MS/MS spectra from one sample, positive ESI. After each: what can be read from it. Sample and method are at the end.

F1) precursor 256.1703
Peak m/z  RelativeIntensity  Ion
239.0640  0.032
196.1420  0.115
195.1385  0.204
168.0889  0.148
167.1428  0.022
167.0857  1.000  C13H11+ (loss of C4H11NO)
151.1484  0.037
149.1328  0.031
139.0757  0.036
137.0966  0.027
135.0811  0.025
125.0966  0.020
121.1015  0.021
109.1014  0.065  C8H13+
107.0860  0.022
95.0857  0.040
57.0704  0.029
-> Ion formula C17H22NO+; adduct and structure open. Likely class: Benzene and substituted derivatives. (p = 0.93). Retention 4.2 min.
Structure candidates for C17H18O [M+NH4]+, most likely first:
  3-methyl-4,4-diphenylbutan-2-one, CC(=O)C(C)C(c1ccccc1)c1ccccc1 (0.11)
  1,1-diphenylpentan-3-one, CCC(=O)CC(c1ccccc1)c1ccccc1 (0.09)
  other (0.80)

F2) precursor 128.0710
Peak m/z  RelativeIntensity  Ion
128.0709  1.000  C6H10NO2+ precursor
116.9719  0.064
113.0345  0.049
112.9670  0.174
111.9685  0.365
111.0441  0.066  C6H7O2+ (loss of NH3)
110.0602  0.186  C6H8NO+ (loss of H2O)
109.0650  0.082
105.0034  0.085
101.1073  0.103
100.0758  0.298  C5H10NO+ (loss of CO)
100.0247  0.074
86.0966  0.064
86.0602  0.080  C4H8NO+ (loss of C2H2O)
86.0065  0.849
85.0070  0.311
84.0809  0.213  C5H10N+ (loss of CO2)
84.0446  0.474  C4H6NO+ (loss of C2H4O)
83.0605  0.071
83.0493  0.109  C5H7O+ (loss of CH3NO)
82.0653  0.855  C5H8N+ (loss of CH2O2)
77.0014  0.130
72.0811  0.094  C4H10N+ (loss of C2O2)
72.0448  0.054  C3H6NO+ (loss of C3H4O)
71.0494  0.125  C4H7O+ (loss of C2H3NO)
70.0655  0.124  C4H8N+ (loss of C2H2O2)
69.0702  0.082  C5H9+ (loss of CHNO2)
58.0656  0.060  C3H8N+ (loss of C3H2O2)
57.0340  0.064  C3H5O+ (loss of C3H5NO)
56.9832  0.045
56.0499  0.061  C3H6N+ (loss of C3H4O2)
55.0548  0.146  C4H7+ (loss of C2H3NO2)
51.0744  0.047
-> Ion formula C6H10NO2+; adduct and structure open. (p = 1.00). Retention 5.4 min.
Structure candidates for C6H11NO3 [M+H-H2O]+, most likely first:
  Allysine, NC(CCCC=O)C(=O)O (0.07)
  5-oxo-norleucine, CC(=O)CCC(N)C(=O)O (0.04)
  4-amino-5-oxohexanoic acid, CC(=O)C(N)CCC(=O)O (0.04)
  other (0.85)

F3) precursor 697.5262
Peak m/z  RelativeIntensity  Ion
639.4531  0.072
638.4507  0.080
575.9495  0.060
515.4643  0.182
514.4601  0.445  C32H61NNaO2+
280.2628  0.083
184.0737  0.063
146.9821  0.697  C2H5NaO4P+
87.0999  0.059
86.0966  1.000  C5H12N+
-> [M+Na]+ of SM 32:1;O2, C37H75N2O6P. (p = 0.96). Retention 6.1 min.

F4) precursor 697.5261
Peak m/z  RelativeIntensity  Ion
639.4550  0.078
638.4531  0.157  C34H66NNaO6P+ (loss of C3H9N)
516.4678  0.027
515.4643  0.237
514.4608  0.526  C32H61NNaO2+
475.4718  0.024
474.4683  0.035
280.2638  0.049  C18H34NO+
236.2376  0.028
146.9821  0.923  C2H5NaO4P+
107.0855  0.021
97.1012  0.027
91.8897  0.044
87.0999  0.067
86.0966  1.000  C5H12N+
83.0857  0.027
81.0701  0.036
79.0545  0.020
71.0733  0.057
69.0703  0.026
67.0546  0.023
55.0548  0.031
-> Ion formula C37H75N2NaO6P+; adduct and structure open. (p = 0.97). Retention 6.3 min.

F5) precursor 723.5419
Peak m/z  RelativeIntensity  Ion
723.5420  0.035  C39H77N2NaO6P+ precursor
706.3011  0.025
676.7550  0.021
664.4671  0.092  C36H68NNaO6P+ (loss of C3H9N)
633.1270  0.022
578.2387  0.022
548.4887  0.020
542.4843  0.021
541.4807  0.187
540.4766  0.392
500.4840  0.024
345.8891  0.022
280.2639  0.032
262.2532  0.037
184.0735  0.046
146.9821  0.845  C2H5NaO4P+
95.0856  0.022
91.8883  0.068
87.0999  0.044
86.0966  1.000  C5H12N+
81.0701  0.040
79.0544  0.024
71.0733  0.060
69.0701  0.036
67.0546  0.034
60.0524  0.022
56.0500  0.023
55.0547  0.025
-> C39H77N2NaO6P+; most likely C39H77N2O6P as [M+Na]+. No structure assigned. Likely class: Sphingolipids. (p = 0.96). Retention 6.4 min.

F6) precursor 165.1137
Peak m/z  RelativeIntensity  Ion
165.1137  0.241  C8H13N4+ precursor
149.0902  0.024
149.0712  0.039
148.0872  0.326  C8H10N3+ (loss of NH3)
125.1080  0.021
125.0906  0.032
125.0826  0.045  C5H9N4+ (loss of C3H4)
125.0713  0.121
124.0873  1.000  C6H10N3+ (loss of C2H3N)
123.0801  0.023
120.0811  0.325
115.9642  0.076
107.0605  0.199  C6H7N2+ (loss of C2H6N2)
102.9704  0.029
91.8885  0.036
84.9598  0.235
83.0606  0.173  C4H7N2+ (loss of C4H6N2)
82.0762  0.021
59.0609  0.079  C2H7N2+
-> Ion formula C8H13N4+; adduct and structure open. (p = 1.00). Retention 6.4 min.

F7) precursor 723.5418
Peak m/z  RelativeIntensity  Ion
665.4720  0.033
664.4687  0.087  C36H68NNaO6P+ (loss of C3H9N)
541.4807  0.133
540.4766  0.361
280.2641  0.051  C18H34NO+
262.2534  0.024
184.0740  0.023
146.9821  0.804  C2H5NaO4P+
95.0857  0.026
87.0999  0.035
86.0966  1.000  C5H12N+
81.0701  0.020
71.0733  0.056
67.0546  0.025
55.0548  0.023
-> C39H77N2NaO6P+; most likely C39H77N2O6P as [M+Na]+. No structure assigned. (p = 0.92). Retention 6.5 min.

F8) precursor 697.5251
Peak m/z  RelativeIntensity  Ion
685.4627  0.079
638.4507  0.173
630.2502  0.081
600.4098  0.086
588.9016  0.093
548.6319  0.073
515.4637  0.249
514.4614  0.449
509.9910  0.090
382.9745  0.076
302.1452  0.071
258.3264  0.071
246.8367  0.062
146.9820  0.910  C2H5NaO4P+
143.9150  0.065
116.8359  0.065
110.9802  0.068
103.0351  0.060
100.1248  0.055
99.0931  0.072
91.8889  0.276
86.9278  0.057
86.0966  1.000  C5H12N+
83.8925  0.059
74.0934  0.054
-> [M+Na]+ of SM 32:1;O2, C37H75N2O6P. (p = 0.92). Retention 6.7 min.

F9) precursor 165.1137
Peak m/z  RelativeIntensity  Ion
165.1137  0.217  C8H13N4+ precursor
149.0907  0.040
149.0712  0.033
148.0873  0.237  C8H10N3+ (loss of NH3)
125.0905  0.026
125.0824  0.138  C5H9N4+ (loss of C3H4)
125.0713  0.113
124.0873  1.000  C6H10N3+ (loss of C2H3N)
123.0919  0.027
123.0794  0.032
122.0716  0.027
120.0811  0.265
107.0858  0.041
107.0606  0.225  C6H7N2+ (loss of C2H6N2)
84.9599  0.062
83.0605  0.165  C4H7N2+ (loss of C4H6N2)
59.0609  0.093  C2H7N2+
-> Ion formula C8H13N4+; adduct and structure open. (p = 1.00). Retention 6.7 min.

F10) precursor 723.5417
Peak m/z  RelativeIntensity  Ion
723.5412  0.021  C39H77N2NaO6P+ precursor
665.4704  0.031
664.4675  0.083  C36H68NNaO6P+ (loss of C3H9N)
541.4800  0.148
540.4766  0.387
500.4840  0.029
280.2638  0.054  C18H34NO+
184.0738  0.033
146.9821  0.857  C2H5NaO4P+
95.0856  0.031
87.0998  0.053
86.0965  1.000  C5H12N+
83.0857  0.021
81.0700  0.029
79.0544  0.021
71.0733  0.064
69.0702  0.025
67.0546  0.036
-> C39H77N2NaO6P+; most likely C39H77N2O6P as [M+Na]+. No structure assigned. (p = 0.97). Retention 6.7 min.

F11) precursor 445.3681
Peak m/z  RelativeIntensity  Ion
427.3591  0.113  C29H47O2+ (loss of H2O)
411.3273  0.085  C28H43O2+ (loss of CH6O)
372.8991  0.070
322.1116  0.067
307.2986  0.104
301.0994  0.067
205.1227  0.122  C13H17O2+
203.1072  0.131  C13H15O2+
177.0912  0.199  C11H13O2+
175.1114  0.070  C12H15O+
166.0946  0.129
165.0913  1.000  C10H13O2+
163.1125  0.079  C11H15O+
151.0753  0.078  C9H11O2+
149.1324  0.084  C11H17+
149.0965  0.138  C10H13O+
139.0758  0.340  C8H11O2+
137.0603  0.174  C8H9O2+
123.1172  0.135  C9H15+
121.1014  0.111  C9H13+
111.1171  0.159  C8H15+
109.1013  0.306  C8H13+
107.0856  0.157  C8H11+
97.1013  0.233  C7H13+
95.0857  0.151  C7H11+
93.0700  0.090  C7H9+
91.8899  0.087
90.9767  0.137
85.1013  0.065  C6H13+
83.0857  0.243  C6H11+
81.0701  0.239  C6H9+
71.0859  0.097  C5H11+
69.0703  0.536  C5H9+
67.0546  0.065  C5H7+
57.0704  0.296  C4H9+
55.0547  0.123  C4H7+
-> Ion formula C29H49O3+; adduct and structure open. (p = 1.00). Retention 6.9 min.

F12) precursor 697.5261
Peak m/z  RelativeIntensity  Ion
640.4703  0.069  C34H68NNaO6P+ (loss of C3H7N)
638.4528  0.076  C34H66NNaO6P+ (loss of C3H9N)
545.3245  0.049
516.4739  0.061
515.4650  0.103
514.4601  0.360  C32H61NNaO2+
474.4669  0.047
339.9238  0.046
246.7771  0.060
221.0081  0.049
200.0079  0.051  C5H8NNaO4P+
184.8896  0.060
146.9821  0.888  C2H5NaO4P+
111.9819  0.042
97.1016  0.062  C7H13+
86.0965  1.000  C5H12N+
71.0733  0.071
69.0703  0.045  C5H9+
-> [M+Na]+ of SM 32:1;O2, C37H75N2O6P. (p = 0.94). Retention 6.9 min.

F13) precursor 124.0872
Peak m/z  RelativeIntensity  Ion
124.0873  1.000  C6H10N3+ precursor
107.0605  0.027  C6H7N2+ (loss of NH3)
97.0761  0.006  C5H9N2+ (loss of HCN)
96.0682  0.007
84.0445  0.062
83.0605  0.111  C4H7N2+ (loss of C2H3N)
82.0527  0.049
81.0449  0.027  C4H5N2+ (loss of C2H5N)
56.0500  0.007  C3H6N+ (loss of C3H4N2)
-> Ion formula C6H10N3+; adduct and structure open. (p = 0.96). Retention 6.9 min.

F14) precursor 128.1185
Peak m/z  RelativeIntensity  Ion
128.1185  0.131  C6H14N3+ precursor
112.0953  0.080
111.0919  1.000  C6H11N2+ (loss of NH3)
100.0758  0.022
87.0917  0.021
86.0602  0.038
86.0065  0.036
85.0762  0.319  C4H9N2+ (loss of C2H5N)
84.0810  0.042  C5H10N+ (loss of CH4N2)
83.0606  0.062  C4H7N2+ (loss of C2H7N)
82.0653  0.039
72.0810  0.025
71.0688  0.026
70.0655  0.479  C4H8N+ (loss of C2H6N2)
68.0499  0.020
60.0449  0.070
59.0609  0.166  C2H7N2+ (loss of C4H7N)
58.0656  0.035
-> Ion formula C6H14N3+; adduct and structure open. (p = 1.00). Retention 7.0 min.
Structure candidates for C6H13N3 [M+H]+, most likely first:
  2-(2-methyl-4,5-dihydroimidazol-1-yl)ethanamine, CC1=NCCN1CCN (0.10)
  other (0.90)

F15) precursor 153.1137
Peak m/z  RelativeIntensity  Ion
153.1137  0.762  C7H13N4+ precursor
136.0873  0.273  C7H10N3+ (loss of NH3)
135.9707  0.051
135.1171  0.056
126.1028  0.050  C6H12N3+ (loss of HCN)
117.9597  0.064
114.1028  0.094  C5H12N3+ (loss of C2HN)
113.0905  0.050
112.0871  1.000  C5H10N3+ (loss of C2H3N)
111.0919  0.437  C6H11N2+ (loss of CH2N2)
111.0793  0.192
110.0715  0.255  C5H8N3+ (loss of C2H5N)
109.1015  0.064
109.0763  0.095  C6H9N2+ (loss of CH4N2)
101.0117  0.072
100.0141  0.145
99.0061  0.046
98.0074  0.094
97.0762  0.088  C5H9N2+ (loss of C2H4N2)
97.0649  0.051
97.0096  0.062
95.0856  0.061
95.0605  0.191  C5H7N2+ (loss of C2H6N2)
93.0700  0.055
90.0009  0.049
89.0020  0.445
88.0043  0.200
85.0762  0.122  C4H9N2+ (loss of C3H4N2)
83.0605  0.098  C4H7N2+ (loss of C3H6N2)
79.9968  0.069
72.0811  0.087  C4H10N+ (loss of C3H3N3)
71.0607  0.153  C3H7N2+ (loss of C4H6N2)
70.0655  0.263  C4H8N+ (loss of C3H5N3)
69.0450  0.065  C3H5N2+ (loss of C4H8N2)
68.0498  0.069  C4H6N+ (loss of C3H7N3)
59.0609  0.051  C2H7N2+ (loss of C5H6N2)
-> Ion formula C7H13N4+; adduct and structure open. (p = 1.00). Retention 7.0 min.

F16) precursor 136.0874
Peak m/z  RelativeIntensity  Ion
136.0874  1.000  C7H10N3+ precursor
134.0717  0.077
121.0763  0.057
120.0559  0.070  C6H6N3+ (loss of CH4)
119.0607  0.033  C7H7N2+ (loss of NH3)
111.0555  0.260
110.0797  0.026
110.0717  0.082  C5H8N3+ (loss of C2H2)
109.0762  0.406  C6H9N2+ (loss of HCN)
108.0683  0.041
108.0557  0.044  C5H6N3+ (loss of C2H4)
97.0762  0.080  C5H9N2+ (loss of C2HN)
97.0635  0.036
97.0397  0.044
96.0683  0.321
96.0557  0.285  C4H6N3+ (loss of C3H4)
95.0856  0.049
95.0605  0.521  C5H7N2+ (loss of C2H3N)
94.0652  0.034  C6H8N+ (loss of CH2N2)
94.0527  0.060  C5H6N2+•
94.0481  0.025
93.0448  0.106  C5H5N2+ (loss of C2H5N)
83.0606  0.061  C4H7N2+ (loss of C3H3N)
82.0654  0.034  C5H8N+ (loss of C2H2N2)
81.0700  0.028  C6H9+ (loss of CHN3)
81.0449  0.037  C4H5N2+ (loss of C3H5N)
70.0655  0.027  C4H8N+ (loss of C3H2N2)
70.0291  0.052
69.0451  0.072  C3H5N2+ (loss of C4H5N)
68.0499  0.216  C4H6N+ (loss of C3H4N2)
67.0546  0.040  C5H7+ (loss of C2H3N3)
67.0295  0.022  C3H3N2+ (loss of C4H7N)
56.0500  0.120  C3H6N+ (loss of C4H4N2)
55.0422  0.095
55.0296  0.064  C2H3N2+ (loss of C5H7N)
54.0344  0.096  C3H4N+ (loss of C4H6N2)
-> Ion formula C7H10N3+; adduct and structure open. (p = 0.94). Retention 7.0 min.

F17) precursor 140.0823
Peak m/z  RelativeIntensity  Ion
140.0823  0.379  C6H10N3O+ precursor
123.0921  0.053
123.0747  0.040
122.0715  0.481  C6H8N3+ (loss of H2O)
118.9678  0.049
116.9722  0.154
113.9639  0.045
112.0870  0.046  C5H10N3+ (loss of CO)
111.0920  0.020
100.0869  0.051
100.0506  0.088  C3H6N3O+ (loss of C3H4)
99.0916  0.062
99.0747  0.055
99.0554  0.160  C4H7N2O+ (loss of C2H3N)
98.9614  0.041
98.0965  0.048
98.0714  1.000  C4H8N3+ (loss of C2H2O)
97.0762  0.070  C5H9N2+ (loss of HNCO)
96.0808  0.030
95.0605  0.077  C5H7N2+ (loss of CH3NO)
85.0285  0.059
84.0445  0.024
83.0606  0.033
82.0653  0.047  C5H8N+ (loss of CH2N2O)
81.0450  0.064  C4H5N2+ (loss of C2H5NO)
74.0967  0.374
72.0811  0.024
71.0607  0.049  C3H7N2+ (loss of C3H3NO)
70.0655  0.067  C4H8N+ (loss of C2H2N2O)
68.0498  0.029
59.0609  0.100  C2H7N2+ (loss of C4H3NO)
58.0656  0.039
58.0293  0.119  C2H4NO+ (loss of C4H6N2)
57.0453  0.057  C2H5N2+ (loss of C4H5NO)
56.0500  0.069  C3H6N+ (loss of C3H4N2O)
-> C6H10N3O+; most likely C6H9N3O as [M+H]+. No structure assigned. (p = 0.91). Retention 7.0 min.

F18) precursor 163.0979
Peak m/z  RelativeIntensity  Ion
163.0979  0.890  C8H11N4+ precursor
153.0215  0.020
148.0872  0.202
146.0717  0.051  C8H8N3+ (loss of NH3)
140.0824  0.085
136.0874  0.243  C7H10N3+ (loss of HCN)
124.0872  0.173  C6H10N3+ (loss of C2HN)
124.0832  0.033
123.0793  0.374  C6H9N3+•
123.0672  0.054  C5H7N4+ (loss of C3H4)
122.0715  1.000  C6H8N3+ (loss of C2H3N)
121.0761  0.032
121.0637  0.086
120.0560  0.056  C6H6N3+ (loss of C2H5N)
113.9639  0.032
112.1141  0.021
110.0713  0.021
109.0762  0.039
107.0605  0.147  C6H7N2+ (loss of C2H4N2)
103.0392  0.031
97.0762  0.117  C5H9N2+ (loss of C3H2N2)
95.0604  0.081  C5H7N2+ (loss of C3H4N2)
83.0606  0.120  C4H7N2+ (loss of C4H4N2)
82.0528  0.360
81.0449  0.373  C4H5N2+ (loss of C4H6N2)
79.0545  0.025
68.0498  0.032
60.0812  0.022
59.0609  0.048  C2H7N2+
56.0500  0.030
54.0344  0.316  C3H4N+
-> Ion formula C8H11N4+; adduct and structure open. (p = 1.00). Retention 7.0 min.

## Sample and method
Organism: Homo sapiens
Instrument: Q Exactive
Study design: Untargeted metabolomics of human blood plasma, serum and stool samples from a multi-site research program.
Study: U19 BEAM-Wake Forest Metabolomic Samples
